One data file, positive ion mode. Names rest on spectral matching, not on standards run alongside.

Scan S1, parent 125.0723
(42.0346,1.000) [C2H4N+ (loss of C4H5NO)]
(42.0612,0.021)
(43.0179,0.146) [C2H3O+ (loss of C4H6N2)]
(43.0385,0.098)
(55.0543,0.160) [C4H7+ (loss of C2H2N2O)]
(58.0652,0.034)
(59.0602,0.310) [C2H7N2+ (loss of C4H2O)]
(67.0358,0.115)
(69.0453,0.119) [C3H5N2+ (loss of C3H4O)]
(69.0535,0.075)
(79.0533,0.048)
(80.0587,0.065)
(84.0439,0.496) [C4H6NO+ (loss of C2H3N)]
(84.0622,0.234)
(96.0667,0.127)
(97.0776,0.063)
(108.0423,0.053)
(125.0694,0.282) [C6H9N2O+ (precursor)]
Result: The ion is C6H9N2O+.

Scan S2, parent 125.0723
(42.0342,0.802) [C2H4N+ (loss of C4H5NO)]
(43.0380,0.076)
(55.0544,0.038)
(66.0341,0.056) [C4H4N+ (loss of C2H5NO)]
(83.0605,0.276) [C4H7N2+ (loss of C2H2O)]
(84.0443,1.000) [C4H6NO+ (loss of C2H3N)]
(91.0538,0.116)
(107.0588,0.197)
(110.0839,0.057)
(125.0706,0.395) [C6H9N2O+ (precursor)]
Result: The ion is C6H9N2O+.

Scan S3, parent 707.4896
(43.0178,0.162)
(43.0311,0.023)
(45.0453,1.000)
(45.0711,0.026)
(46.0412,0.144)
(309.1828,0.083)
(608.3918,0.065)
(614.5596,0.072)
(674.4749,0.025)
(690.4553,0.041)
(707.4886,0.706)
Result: Not annotated.

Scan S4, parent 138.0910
(41.0396,0.035)
(43.0185,0.064) [C2H3O+ (loss of C6H9N)]
(57.0686,0.024)
(67.0524,0.035)
(77.0390,0.076) [C6H5+ (loss of C2H7NO)]
(79.0540,0.071) [C6H7+ (loss of C2H5NO)]
(80.0495,0.061) [C5H6N+ (loss of C3H6O)]
(93.0693,0.126) [C7H9+ (loss of CH3NO)]
(95.0488,0.023)
(95.0723,0.130)
(96.0774,0.021)
(110.0955,0.062) [C7H12N+ (loss of CO)]
(121.0885,0.608) [C8H11N+•]
(121.1237,0.019)
(123.0694,0.037)
(136.0832,0.019)
(138.0907,1.000) [C8H12NO+ (precursor)]
Result: Ion C8H12NO+, likely [M+H]+ of C8H11NO; structure open.
Structure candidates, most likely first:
2,4,6-Trimethylpyridine 1-oxide, Cc1cc(C)[n+]([O-])c(C)c1 as [M+H]+ (0.25)
1-hydroxy-2,4,5-trimethylpyridin-1-ium, Cc1cc(C)[n+](O)cc1C as [M]+ (0.13)
1-hydroxy-2,3,6-trimethylpyridin-1-ium, Cc1ccc(C)[n+](O)c1C as [M]+ (0.09)
1-hydroxy-2,3,4-trimethylpyridin-1-ium, Cc1cc[n+](O)c(C)c1C as [M]+ (0.07)
2,3,5-trimethyl-1-oxidopyridin-1-ium, Cc1cc(C)c(C)[n+]([O-])c1 as [M+H]+ (0.04)
not listed (0.42)

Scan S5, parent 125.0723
(42.0342,1.000) [C2H4N+ (loss of C4H5NO)]
(53.0370,0.026)
(66.0337,0.111) [C4H4N+ (loss of C2H5NO)]
(69.0445,0.049) [C3H5N2+ (loss of C3H4O)]
(80.0483,0.052)
(83.0471,0.026)
(84.0436,0.897) [C4H6NO+ (loss of C2H3N)]
(96.0669,0.045)
(97.0623,0.041)
(110.0834,0.071)
(125.0691,0.273)
Result: The ion is C6H9N2O+.

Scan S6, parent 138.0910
(41.0384,0.019) [C3H5+ (loss of C5H7NO)]
(42.0346,0.014)
(43.0189,0.060)
(55.0174,0.012)
(55.0537,0.029) [C4H7+ (loss of C4H5NO)]
(67.0525,0.019)
(69.0686,0.025)
(77.0383,0.036) [C6H5+ (loss of C2H7NO)]
(79.0535,0.035) [C6H7+ (loss of C2H5NO)]
(91.0532,0.015)
(93.0713,0.037)
(94.0650,0.047) [C6H8N+ (loss of C2H4O)]
(95.0736,0.140)
(96.0813,0.046) [C6H10N+ (loss of C2H2O)]
(106.0659,0.067) [C7H8N+ (loss of CH4O)]
(108.0782,0.043)
(110.0954,0.087) [C7H12N+ (loss of CO)]
(120.0788,0.030)
(121.0887,0.466) [C8H11N+•]
(123.0654,0.012)
(138.0910,1.000) [C8H12NO+ (precursor)]
Result: Ion C8H12NO+, likely [M+H]+ of C8H11NO; structure open.
Structure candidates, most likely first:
2,4,6-Trimethylpyridine 1-oxide, Cc1cc(C)[n+]([O-])c(C)c1 as [M+H]+ (0.25)
1-hydroxy-2,4,5-trimethylpyridin-1-ium, Cc1cc(C)[n+](O)cc1C as [M]+ (0.13)
1-hydroxy-2,3,6-trimethylpyridin-1-ium, Cc1ccc(C)[n+](O)c1C as [M]+ (0.09)
1-hydroxy-2,3,4-trimethylpyridin-1-ium, Cc1cc[n+](O)c(C)c1C as [M]+ (0.07)
2,3,5-trimethyl-1-oxidopyridin-1-ium, Cc1cc(C)c(C)[n+]([O-])c1 as [M+H]+ (0.04)
not listed (0.42)

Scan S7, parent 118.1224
(41.0390,0.031)
(44.0502,1.000) [C2H6N+ (loss of C4H10O)]
(45.0342,0.596) [C2H5O+ (loss of C4H11N)]
(58.0651,0.397) [C3H8N+ (loss of C3H8O)]
(59.0732,0.345)
(72.0810,0.565) [C4H10N+ (loss of C2H6O)]
(74.0971,0.209) [C4H12N+ (loss of C2H4O)]
(86.0949,0.025)
(88.0758,0.031)
(100.1116,0.488) [C6H14N+ (loss of H2O)]
(118.1231,0.315) [C6H16NO+ (precursor)]
Result: [M+H]+, C6H15NO, CCN(CC)CCO, N,N-Diethylethanolamine [level 2].

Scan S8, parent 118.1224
(44.0500,1.000) [C2H6N+ (loss of C4H10O)]
(45.0343,0.687) [C2H5O+ (loss of C4H11N)]
(46.0653,0.176) [C2H8N+ (loss of C4H8O)]
(58.0654,0.690) [C3H8N+ (loss of C3H8O)]
(59.0733,0.773)
(72.0813,0.794) [C4H10N+ (loss of C2H6O)]
(74.0962,0.221) [C4H12N+ (loss of C2H4O)]
(90.0469,0.065)
(100.1116,0.697) [C6H14N+ (loss of H2O)]
(103.0613,0.032)
(118.1211,0.084)
Result: [M+H]+, C6H15NO, CCN(CC)CCO, N,N-Diethylethanolamine [level 2].

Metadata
Organism: Homo sapiens
Mass spectrometer: 6545 Q-TOF LC/MS
Dataset: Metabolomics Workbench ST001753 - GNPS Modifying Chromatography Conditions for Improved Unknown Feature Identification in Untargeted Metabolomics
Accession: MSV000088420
